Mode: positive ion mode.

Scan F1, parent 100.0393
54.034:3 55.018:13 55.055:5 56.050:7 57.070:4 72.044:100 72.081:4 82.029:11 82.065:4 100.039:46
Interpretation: Composition C4H6NO2+; not identified further. RT 0.0 min.
Fragment ions: 55.018 C3H3O+ (loss of CH3NO); 56.050 C3H6N+ (loss of CO2); 72.044 C3H6NO+ (loss of CO); 82.029 C4H4NO+ (loss of H2O); 100.039 precursor

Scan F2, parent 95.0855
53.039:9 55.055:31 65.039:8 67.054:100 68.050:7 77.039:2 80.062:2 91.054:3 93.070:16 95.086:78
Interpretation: Composition C7H11+; not identified further. Possibly formed in the source. RT 0.0 min.
Fragment ions: 53.039 C4H5+ (loss of C3H6); 55.055 C4H7+ (loss of C3H4); 65.039 C5H5+ (loss of C2H6); 67.054 C5H7+ (loss of C2H4); 95.086 precursor

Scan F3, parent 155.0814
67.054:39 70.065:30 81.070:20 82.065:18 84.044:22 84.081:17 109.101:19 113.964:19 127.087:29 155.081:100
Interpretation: Composition C7H11N2O2+; not identified further. RT 0.0 min.
Fragment ions: 67.054 C5H7+ (loss of C2H4N2O2); 70.065 C4H8N+ (loss of C3H3NO2); 81.070 C6H9+ (loss of CH2N2O2); 82.065 C5H8N+ (loss of C2H3NO2); 84.044 C4H6NO+ (loss of C3H5NO); 84.081 C5H10N+ (loss of C2HNO2); 127.087 C6H11N2O+ (loss of CO); 155.081 precursor

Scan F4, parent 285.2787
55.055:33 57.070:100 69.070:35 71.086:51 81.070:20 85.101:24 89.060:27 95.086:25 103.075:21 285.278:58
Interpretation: Composition C18H37O2+; not identified further. Likely class: Fatty Acyls. RT 0.0 min.
Fragment ions: 55.055 C4H7+; 57.070 C4H9+; 69.070 C5H9+; 71.086 C5H11+; 81.070 C6H9+; 85.101 C6H13+; 95.086 C7H11+ (loss of C11H26O2); 103.075 C5H11O2+ (loss of C13H26); 285.278 precursor

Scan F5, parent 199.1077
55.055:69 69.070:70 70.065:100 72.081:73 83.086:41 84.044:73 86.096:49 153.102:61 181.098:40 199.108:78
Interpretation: Composition C9H15N2O3+; not identified further. RT 0.1 min.
Fragment ions: 55.055 C4H7+ (loss of C5H8N2O3); 69.070 C5H9+ (loss of C4H6N2O3); 70.065 C4H8N+ (loss of C5H7NO3); 72.081 C4H10N+ (loss of C5H5NO3); 83.086 C6H11+ (loss of C3H4N2O3); 84.044 C4H6NO+ (loss of C5H9NO2); 86.096 C5H12N+ (loss of C4H3NO3); 153.102 C8H13N2O+ (loss of CH2O2); 181.098 C9H13N2O2+ (loss of H2O); 199.108 precursor

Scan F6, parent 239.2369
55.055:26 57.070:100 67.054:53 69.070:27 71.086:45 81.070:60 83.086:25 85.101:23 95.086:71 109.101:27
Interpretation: Formula only (level 4): ion C16H31O+; adduct uncertain. RT 0.1 min.
Fragment ions: 55.055 C4H7+ (loss of C12H24O); 57.070 C4H9+ (loss of C12H22O); 67.054 C5H7+ (loss of C11H24O); 69.070 C5H9+ (loss of C11H22O); 71.086 C5H11+ (loss of C11H20O); 81.070 C6H9+ (loss of C10H22O); 83.086 C6H11+ (loss of C10H20O); 85.101 C6H13+ (loss of C10H18O); 95.086 C7H11+ (loss of C9H20O); 109.101 C8H13+ (loss of C8H18O)

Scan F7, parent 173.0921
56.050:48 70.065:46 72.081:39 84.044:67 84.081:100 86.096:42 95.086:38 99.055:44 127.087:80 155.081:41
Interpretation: Likely formula C7H12N2O3 ([M+H]+, ion C7H13N2O3+). RT 0.1 min.
Fragment ions: 56.050 C3H6N+ (loss of C4H7NO3); 70.065 C4H8N+ (loss of C3H5NO3); 72.081 C4H10N+ (loss of C3H3NO3); 84.044 C4H6NO+ (loss of C3H7NO2); 84.081 C5H10N+ (loss of C2H3NO3); 86.096 C5H12N+ (loss of C2HNO3); 99.055 C4H7N2O+ (loss of C3H6O2); 127.087 C6H11N2O+ (loss of CH2O2); 155.081 C7H11N2O2+ (loss of H2O)

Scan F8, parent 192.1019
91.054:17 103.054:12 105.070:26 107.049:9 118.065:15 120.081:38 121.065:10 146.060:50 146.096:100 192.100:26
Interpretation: Composition C11H14NO2+; not identified further. RT 0.1 min.
Fragment ions: 91.054 C7H7+ (loss of C4H7NO2); 103.054 C8H7+ (loss of C3H7NO2); 105.070 C8H9+ (loss of C3H5NO2); 107.049 C7H7O+ (loss of C4H7NO); 118.065 C8H8N+ (loss of C3H6O2); 120.081 C8H10N+ (loss of C3H4O2); 121.065 C8H9O+ (loss of C3H5NO); 146.060 C9H8NO+ (loss of C2H6O); 146.096 C10H12N+ (loss of CH2O2); 192.100 precursor

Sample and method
Sample origin: Mus musculus
Acquired on: Q Exactive
This injection: time: 12 days post infection; setting: duodenum; method: C8 reverse phase, positive mode, Q Exactive ddMS2; health: Chagas disease; distance from anus: 50 cm; treatment: Trypanosoma cruzi infection; material: small intestine tissue
Title: Mice GIMap Small-Intestine Positive
